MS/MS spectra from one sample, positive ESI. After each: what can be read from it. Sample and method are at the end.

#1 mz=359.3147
55.0545  8 C4H7+
57.0701  96 C4H9+
67.0542  19 C5H7+
69.0698  18 C5H9+
71.0855  86 C5H11+
81.0698  42 C6H9+
83.0854  33 C6H11+
85.1010  58 C6H13+
95.0854  72 C7H11+
97.1010  38 C7H13+
109.1010  43 C8H13+
111.1166  18 C8H15+
123.1166  24 C9H15+
137.1324  11 C10H17+
267.2678  26 C18H35O+ loss of C3H8O3
285.2782  9 C18H37O2+ loss of C3H6O2
341.3041  100 C21H41O3+ loss of H2O
342.3076  15
-> Ion C21H43O4+, likely [M+H]+ of C21H42O4; structure open. It comes off at 518 s.

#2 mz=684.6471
57.0701  8 C4H9+
60.0445  85 C2H6NO+
69.0699  7 C5H9+
81.0697  8 C6H9+
83.0853  8 C6H11+
86.0598  11 C4H8NO+
95.0854  9 C7H11+
97.1010  7 C7H13+
252.2680  11 C17H34N+
264.2681  47 C18H34N+
265.2496  13
282.2785  100 C18H36NO+
283.2822  10
300.2889  30 C18H38NO2+
648.6279  13 C42H82NO3+ loss of 2 H2O
666.6376  68 C42H84NO4+ loss of H2O
667.6407  21
684.6453  9 precursor
-> Ion C42H86NO5+, likely [M+H]+ of C42H85NO5; structure open. It comes off at 570 s.

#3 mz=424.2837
57.0701  7 C4H9+
69.0698  42 C5H9+
81.0697  6 C6H9+
83.0854  12 C6H11+
95.0854  5 C7H11+
148.0390  5 C8H6NO2+
158.0596  7 C10H8NO+
172.0751  9 C11H10NO+
203.1062  29 C13H15O2+
204.1096  4
264.1375  7 C18H18NO+ loss of C9H20O2
282.1481  11 C18H20NO2+ loss of C9H18O
378.2784  4 C26H36NO+ loss of CH2O2
388.2625  5 C27H34NO+ loss of 2 H2O
395.2930  6
406.2725  30 C27H36NO2+ loss of H2O
407.2797  7
424.2822  100 precursor
-> Ion C27H38NO3+, likely [M+H]+ of C27H37NO3; structure open. It comes off at 525 s.

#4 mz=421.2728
57.0701  13 C4H9+
69.0698  65 C5H9+
81.0697  12 C6H9+
83.0853  19 C6H11+
95.0853  14 C7H11+
107.0852  9 C8H11+
165.0907  10 C10H13O2+
211.1113  11 C15H15O+
223.1113  17 C16H15O+ loss of C12H22O2
249.1267  21 C18H17O+ loss of C10H20O2
251.1424  21 C18H19O+ loss of C10H18O2
267.1370  12 C18H19O2+ loss of C10H18O
305.1889  15 C22H25O+ loss of C6H12O2
340.3201  15
375.2672  25 C27H35O+ loss of CH2O2
393.2778  100 C27H37O2+ loss of CO
394.2810  19
421.2691  40 precursor
-> Best ion formula, uncertain: C28H37O3+. It comes off at 483 s.

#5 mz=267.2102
69.0698  12 C5H9+ loss of C15H18
95.0854  6 C7H11+ loss of C13H16
105.0697  10 C8H9+ loss of C12H18
109.1010  8 C8H13+ loss of C12H14
119.0853  23 C9H11+ loss of C11H16
123.1166  6 C9H15+ loss of C11H12
131.0853  6 C10H11+ loss of C10H16
133.1009  9 C10H13+ loss of C10H14
145.1009  12 C11H13+ loss of C9H14
157.1009  7 C12H13+ loss of C8H14
159.1165  7 C12H15+ loss of C8H12
169.1008  7 C13H13+ loss of C7H14
171.1164  7 C13H15+ loss of C7H12
183.1165  8 C14H15+ loss of C6H12
185.1322  24 C14H17+ loss of C6H10
197.1322  20 C15H17+ loss of C5H10
211.1477  29 C16H19+ loss of C4H8
267.2101  100 precursor
-> Composition C20H27+; not identified further. It comes off at 496 s.

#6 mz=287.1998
69.0334  7 C4H5O+
95.0853  7 C7H11+ loss of C12H16O2
107.0854  6 C8H11+ loss of C11H16O2
109.1010  7 C8H13+ loss of C11H14O2
113.0595  100 C6H9O2+ loss of C13H18
131.0853  5 C10H11+ loss of C9H16O2
133.1010  7 C10H13+ loss of C9H14O2
145.1009  11 C11H13+ loss of C8H14O2
159.1164  7 C12H15+ loss of C7H12O2
165.0543  7
173.0956  7 C12H13O+ loss of C7H14O
191.1062  11 C12H15O2+ loss of C7H12
211.1478  10 C16H19+ loss of C3H8O2
229.1582  37 C16H21O+ loss of C3H6O
241.1945  10 C18H25+ loss of CH2O2
251.1790  13 C19H23+ loss of 2 H2O
269.1895  36 C19H25O+ loss of H2O
287.1999  78 precursor
-> Composition C19H27O2+; not identified further. It comes off at 535 s.

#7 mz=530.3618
57.0701  2 C4H9+
67.0542  1 C5H7+
69.0698  12 C5H9+
81.0697  3 C6H9+
83.0854  3 C6H11+
95.0853  2 C7H11+
109.1008  2 C8H13+
132.0441  8 C8H6NO+
133.1007  2 C10H13+
147.1167  1 C11H15+
150.0546  17 C8H8NO2+
176.0702  4 C10H10NO2+
269.1891  2 C19H25O+
381.3147  3 C27H41O+ loss of C8H7NO2
393.3158  1
406.2358  5 C26H32NO3+ loss of C9H16
512.3510  6 C35H46NO2+ loss of H2O
530.3615  100 precursor
-> Formula only (level 4): ion C35H48NO3+; adduct uncertain. It comes off at 581 s.

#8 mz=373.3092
57.0700  9 C4H9+
69.0699  47 C5H9+
81.0697  10 C6H9+
83.0854  35 C6H11+
95.0854  13 C7H11+
107.0854  12 C8H11+
109.1010  10 C8H13+
119.0852  9 C9H11+
121.1010  11
125.1324  9 C9H17+
135.1163  9 C10H15+
147.1168  7 C11H15+
159.1165  7 C12H15+
161.1323  9 C12H17+
187.1477  9 C14H19+ loss of C11H22O2
231.1745  7 C16H23O+ loss of C9H18O
355.2988  14 C25H39O+ loss of H2O
373.3107  100 precursor
-> Composition C25H41O2+; not identified further. It comes off at 498 s.

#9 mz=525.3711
57.0701  4 C4H9+
60.0445  4 C2H6NO+
69.0698  25 C5H9+
81.0698  3
83.0854  7 C6H11+
109.1009  3
121.0645  7 C8H9O+
261.1635  4
287.1785  5
300.2886  3
413.3192  100 C23H45N2O2S+ loss of C6H8O2
414.3225  17
431.3298  6 C23H47N2O3S+ loss of C6H6O
507.3606  15 C29H51N2O3S+ loss of H2O
508.3648  3
525.3724  7 precursor
-> C29H53N2O4S+ fits the precursor and fragments; [M+H]+ of C29H52N2O4S. Structure not assigned. It comes off at 546 s.

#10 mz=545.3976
57.0701  12 C4H9+
71.0854  11 C5H11+
72.0443  18 C3H6NO+
78.0370  12 C2H8NS+
81.0698  10 C6H9+
95.0853  14 C7H11+
97.1011  9 C7H13+
102.0371  19 C4H8NS+
114.0370  10 C5H8NS+
131.0635  17 C5H11N2S+
132.0476  21 C5H10NOS+
149.0740  100 C5H13N2OS+
261.1264  20
267.2678  15 C18H35O+
338.3045  73 C21H40NO2+
415.3341  80 C23H47N2O2S+ loss of C6H10O3
416.3378  11
527.3874  43 C29H55N2O4S+ loss of H2O
-> Ion C29H57N2O5S+, likely [M+H]+ of C29H56N2O5S; structure open. It comes off at 525 s.
Structure candidates for C29H56N2O5S [M+H]+, most likely first: 21% CCCCCCCCCCCCCCCCCC(=O)SCCNC(=O)CCNC(=O)C(O)C(C)(C)CO (in silico) | 79% other

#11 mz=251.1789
59.0493  6
69.0698  2
69.9705  2
81.0698  1
155.0851  6 C12H11+ loss of C7H12
157.1009  12 C12H13+ loss of C7H10
169.1011  2
171.1168  2 C13H15+ loss of C6H8
181.1009  3 C14H13+ loss of C5H10
183.1166  9 C14H15+ loss of C5H8
195.1165  42 C15H15+ loss of C4H8
196.1212  5
197.1310  2
209.1322  18 C16H17+ loss of C3H6
210.1378  3
223.1475  6 C17H19+ loss of C2H4
236.1549  3
251.1790  100 precursor
-> Composition C19H23+; not identified further. It comes off at 579 s.

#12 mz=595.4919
57.0700  15 C4H9+
67.0542  60 C5H7+
69.0698  26 C5H9+
71.0854  15 C5H11+
81.0697  100 C6H9+
83.0854  26 C6H11+
95.0854  92 C7H11+
97.1011  26 C7H13+
109.1010  63 C8H13+
121.1010  16
123.1166  49 C9H15+
135.1164  13 C10H15+
137.1323  21 C10H17+
245.2258  14 C18H29+
263.2363  16 C18H31O+
279.2313  46 C18H31O2+
281.2469  19 C18H33O2+
299.2573  35 C18H35O3+
-> Best ion formula, uncertain: C36H67O6+. It comes off at 551 s.

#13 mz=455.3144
69.0698  100 C5H9+
81.0697  60 C6H9+
83.0854  36 C6H11+
93.0697  30 C7H9+
95.0854  51 C7H11+
97.0647  45 C6H9O+
107.0853  37 C8H11+
109.1010  47 C8H13+
121.1009  34
123.1166  37 C9H15+
135.1166  29 C10H15+
149.1322  41 C11H17+
269.1895  30 C19H25O+ loss of C10H18O3
289.1790  55 C18H25O3+ loss of C11H18O
413.3022  71
414.3052  37
437.3029  35 C29H41O3+ loss of H2O
455.3118  45 precursor
-> Composition C29H43O4+; not identified further. It comes off at 515 s.

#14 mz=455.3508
55.0544  6 C4H7+
69.0698  5 C5H9+
81.0697  5 C6H9+
85.0646  100 C5H9O+
95.0853  3
113.0595  10 C6H9O2+
155.1427  15 C10H19O+
173.0957  3
423.3247  4
455.3508  27 precursor
-> Composition C30H47O3+; not identified further. It comes off at 571 s.

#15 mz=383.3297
57.0701  20 C4H9+
69.0698  100 C5H9+
81.0698  14 C6H9+
83.0854  33 C6H11+
95.0854  14 C7H11+
107.0853  16 C8H11+
125.1322  17 C9H17+
133.1009  26 C10H13+
145.1009  22 C11H13+
147.1165  15 C11H15+
149.1321  19 C11H17+
151.1115  19 C10H15O+
163.1114  20 C11H15O+
257.1895  16 C18H25O+ loss of C9H18
282.2785  60
343.2212  19
365.3192  24 C27H41+ loss of H2O
383.3301  48 precursor
-> Composition C27H43O+; not identified further. It comes off at 487 s.

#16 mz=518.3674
69.0698  8 C5H9+
81.0697  9 C6H9+
149.0594  14 C9H9O2+
151.0751  29 C9H11O2+
167.0701  10 C9H11O3+
169.0491  43 C8H9O4+
169.0857  15 C9H13O3+
179.0700  10 C10H11O3+
195.0649  53 C10H11O4+
197.0806  32 C10H13O4+
213.0752  21 C10H13O5+
223.0600  33 C11H11O5+
241.0702  100 C11H13O6+
251.1272  12 C14H19O4+
297.1325  43
371.2053  9
427.2679  18
477.3031  15
-> Ion C27H52NO8+, likely [M+NH4]+ of C27H48O8; structure open. It comes off at 514 s.

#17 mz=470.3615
69.0698  24 C5H9+
81.0698  100 C6H9+
83.0852  10 C6H11+
93.0697  11 C7H9+
95.0854  52 C7H11+
107.0855  11 C8H11+
109.1010  33 C8H13+
121.1008  19
123.1166  16 C9H15+
135.1165  14 C10H15+
137.1323  14 C10H17+
141.0544  13 C7H9O3+
149.1323  21 C11H17+
163.1475  8 C12H19+
167.0699  72 C9H11O3+
207.1018  8 C12H15O3+
429.2748  68
430.2787  15
-> Composition C30H48NO3+; not identified further. Class: Prenol lipids. It comes off at 551 s.

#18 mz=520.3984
57.0701  25 C4H9+
69.0699  4
71.0854  28 C5H11+
149.0957  14 C10H13O+
163.1114  5 C11H15O+
173.0954  3
182.1535  10 C11H20NO+
190.1222  10 C12H16NO+
191.1063  30 C12H15O2+
208.1330  4 C12H18NO2+
209.1166  6 C12H17O3+
232.1326  19 C14H18NO2+
250.1432  100 C14H20NO3+
251.1469  8
278.1380  32 C15H20NO4+
296.1484  14 C15H22NO5+
408.2735  12 C23H38NO5+ loss of C8H16
520.3989  66 precursor
-> Best ion formula, uncertain: C31H54NO5+. It comes off at 579 s.

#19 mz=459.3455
55.0545  6 C4H7+
57.0701  20 C4H9+
69.0698  100 C5H9+
81.0697  13 C6H9+
83.0854  30 C6H11+
95.0854  11 C7H11+
107.0853  8 C8H11+
109.1010  8 C8H13+
121.1010  7
123.1166  6 C9H15+
125.1322  15 C9H17+
133.1009  6 C10H13+
147.1166  6 C11H15+
159.1164  5 C12H15+
285.1846  19 C19H25O2+ loss of C10H22O2
317.2104  13 C20H29O3+ loss of C9H18O
409.3093  5 C28H41O2+ loss of CH6O2
441.3369  10 C29H45O3+ loss of H2O
-> Composition C29H47O4+; not identified further. It comes off at 506 s.

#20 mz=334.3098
67.0542  56 C5H7+
69.0698  26 C5H9+
81.0697  89 C6H9+
83.0853  23 C6H11+
95.0853  100 C7H11+
107.0853  22 C8H11+
109.1010  77 C8H13+
121.1009  32
123.1166  47 C9H15+
135.1166  33 C10H15+ loss of C12H25NO
137.1323  22 C10H17+ loss of C12H23NO
149.1322  22 C11H17+ loss of C11H23NO
230.8736  31
270.8685  32
276.1377  26
288.8791  34
317.2829  96 C22H37O+ loss of NH3
334.3095  65 precursor
-> Composition C22H40NO+; not identified further. It comes off at 503 s.

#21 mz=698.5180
67.0542  40 C5H7+
69.0698  18 C5H9+
81.0698  30 C6H9+
83.0854  22 C6H11+
95.0853  29 C7H11+
97.1010  35 C7H13+
107.0853  15 C8H11+
109.1010  55 C8H13+
125.0958  45 C8H13O+
173.1171  15 C9H17O3+
189.1117  43 C9H17O4+
210.1483  20 C12H20NO2+
227.1273  100 C12H19O4+
257.2105  19 C15H29O3+
399.2366  61 C21H35O7+
493.3871  39 C30H53O5+
509.3826  28 C30H53O6+ loss of C9H19NO3
663.4804  26 C39H67O8+ loss of H2O + NH3
-> Composition C39H72NO9+; not identified further. It comes off at 572 s.

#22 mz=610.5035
67.0542  45 C5H7+
69.0699  23 C5H9+
81.0697  56 C6H9+
93.0698  32 C7H9+
95.0853  56 C7H11+
107.0853  21 C8H11+
109.1011  46 C8H13+
119.0853  18 C9H11+
121.1008  24
123.1166  18 C9H15+
135.1166  20 C10H15+
161.1320  21 C12H17+
263.2360  19 C18H31O+
277.2157  100 C18H29O2+
279.2310  23 C18H31O2+
295.2260  61 C18H31O3+
333.2029  35
335.2572  21 C21H35O3+
-> Composition C36H68NO6+; not identified further. This ion alone may not settle the call. It comes off at 534 s.

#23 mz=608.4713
69.0699  4
81.0697  3
83.0854  3
89.0595  9
95.0854  3
114.0548  6
133.0858  5
157.0968  5
194.1172  12 C11H16NO2+
309.2780  100 C20H37O2+
310.2812  12
453.3060  9 C22H45O9+ loss of C10H21N
481.3010  8
-> Ion C32H66NO9+, likely [M+NH4]+ of C32H62O9; structure open. It comes off at 510 s.
Structure candidates for C32H62O9 [M+NH4]+, most likely first: 18% CCCCCCCCC=CCCCCCCCC(=O)OCCOCCOCCOCCOCCOCCOCCO (in silico) | 82% other

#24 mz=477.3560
85.0646  6 C5H9O+
113.0594  5 C6H9O2+
147.1165  7 C11H15+
253.1946  56 C19H25+
254.1980  5
285.2206  100 C20H29O+ loss of C9H20O4
286.2240  11
306.2785  4
317.2466  57 C21H33O2+ loss of C8H16O3
318.2498  7
401.3038  6 C26H41O3+ loss of C3H8O2
427.3198  7 C28H43O3+ loss of CH6O2
435.2855  10
436.2890  13
437.3005  6
459.3457  28 C29H47O4+ loss of H2O
460.3494  5
477.3559  16 precursor
-> Composition C29H49O5+; not identified further. It comes off at 509 s.

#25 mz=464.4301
57.0701  30 C4H9+
69.0698  5 C5H9+
71.0855  31 C5H11+
73.0646  4 C4H9O+
81.0698  5 C6H9+
83.0853  5 C6H11+
85.1010  20 C6H13+
89.0595  100
97.1010  5 C7H13+
99.1167  4
107.0701  9 C4H11O3+
130.0860  7
133.0857  40
151.0962  5 C6H15O4+
177.1120  11
195.1223  37 C8H19O5+
447.4036  30 C26H55O5+ loss of NH3
448.4070  5
-> Ion C26H58NO5+, likely [M+NH4]+ of C26H54O5; structure open. It comes off at 569 s.
Structure candidates for C26H54O5 [M+NH4]+, most likely first: 46% 2-[2-[2-(2-octadecoxyethoxy)ethoxy]ethoxy]ethanol, CCCCCCCCCCCCCCCCCCOCCOCCOCCOCCO | 54% other

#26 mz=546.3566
57.0701  20 C4H9+
69.0698  100 C5H9+
81.0697  12 C6H9+
83.0853  29 C6H11+
95.0853  11 C7H11+
99.0438  10 C5H7O2+
107.0854  9 C8H11+
120.0441  19 C7H6NO+
125.1322  27 C9H17+
138.0545  12 C7H8NO2+
148.0390  84 C8H6NO2+
177.0882  11
267.1737  11 C19H23O+
285.1843  11 C19H25O2+
339.2308  12 C23H31O2+
381.3140  38 C27H41O+ loss of C8H7NO3
409.3086  20 C28H41O2+ loss of C7H7NO2
528.3463  37 C35H46NO3+ loss of H2O
-> The ion is best explained as C35H48NO4+. It comes off at 544 s.

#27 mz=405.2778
69.0698  17 C5H9+
81.0697  7 C6H9+
95.0853  14 C7H11+
107.0853  7 C8H11+
187.0750  23 C12H11O2+
225.1268  8 C16H17O+ loss of C12H20O
237.1269  7 C17H17O+ loss of C11H20O
253.1218  21 C17H17O2+ loss of C11H20
261.1263  11 C19H17O+ loss of C9H20O
279.1376  31 C19H19O2+ loss of C9H18
280.1440  11
281.1529  11 C19H21O2+ loss of C9H16
293.1522  9 C20H21O2+ loss of C8H16
307.1678  10 C21H23O2+ loss of C7H14
335.1997  17 C23H27O2+ loss of C5H10
375.2308  15 C26H31O2+ loss of C2H6
390.2545  10 C27H34O2+•
405.2769  100 precursor
-> Best ion formula, uncertain: C28H37O2+. It comes off at 485 s.

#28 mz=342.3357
57.0701  5 C4H9+
58.0653  74 C3H8N+
71.0855  5 C5H11+
76.0756  100 C3H10NO+
81.0699  3 C6H9+
95.0853  4 C7H11+
324.3252  17 C21H42NO+ loss of H2O
342.3360  26 precursor
-> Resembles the [M+H]+ spectrum of Lauric isopropanolamide (CCCCCCCCCCCC(=O)NCC(C)O, m/z 258.2428); the precursor differs by +C6H12. 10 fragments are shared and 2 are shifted. Likely C21H43NO2, observed as [M+H]+. Suggests C6H12 more (longer chain). It comes off at 504 s.

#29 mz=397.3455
57.0701  35 C4H9+
69.0698  100 C5H9+
81.0698  32 C6H9+
83.0854  36 C6H11+
95.0854  26 C7H11+
109.1010  24 C8H13+
147.1165  24 C11H15+
157.1009  18 C12H13+
159.1166  22 C12H15+
161.1320  20 C12H17+
199.1478  30 C15H19+ loss of C13H26O
200.0912  22
211.1477  34 C16H19+ loss of C12H26O
213.1633  25 C16H21+ loss of C12H24O
225.1634  21 C17H21+ loss of C11H24O
239.1790  19 C18H23+ loss of C10H22O
379.3355  64 C28H43+ loss of H2O
397.3457  45 precursor
-> Composition C28H45O+; not identified further. It comes off at 548 s.
Structure candidates for C28H44O [M+H]+, most likely first: 22% Ergosterol, CC(C)C(C)C=CC(C)C1CCC2C3=CC=C4CC(O)CCC4(C)C3CCC21C | 12% Vitamin D2, C=C1CCC(O)CC1=CC=C1CCCC2(C)C1CCC2C(C)C=CC(C)C(C)C | 3% CC=C(CC)CCC(C)C1CCC2C3=CC=C4CC(O)CCC4(C)C3CCC21C | 63% other

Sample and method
Organism or sample type: Alternaria
Instrument: Q Exactive
Study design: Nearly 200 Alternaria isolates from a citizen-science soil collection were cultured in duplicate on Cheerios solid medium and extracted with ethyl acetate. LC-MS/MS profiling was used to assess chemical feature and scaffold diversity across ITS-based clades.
Time: 3 weeks
Method: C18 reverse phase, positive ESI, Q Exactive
Material: fungal culture extract
Extract: ethyl acetate
Project: Chemical and Genetic Fungal Diversity
Keywords: LCMS, ALTERNARIA
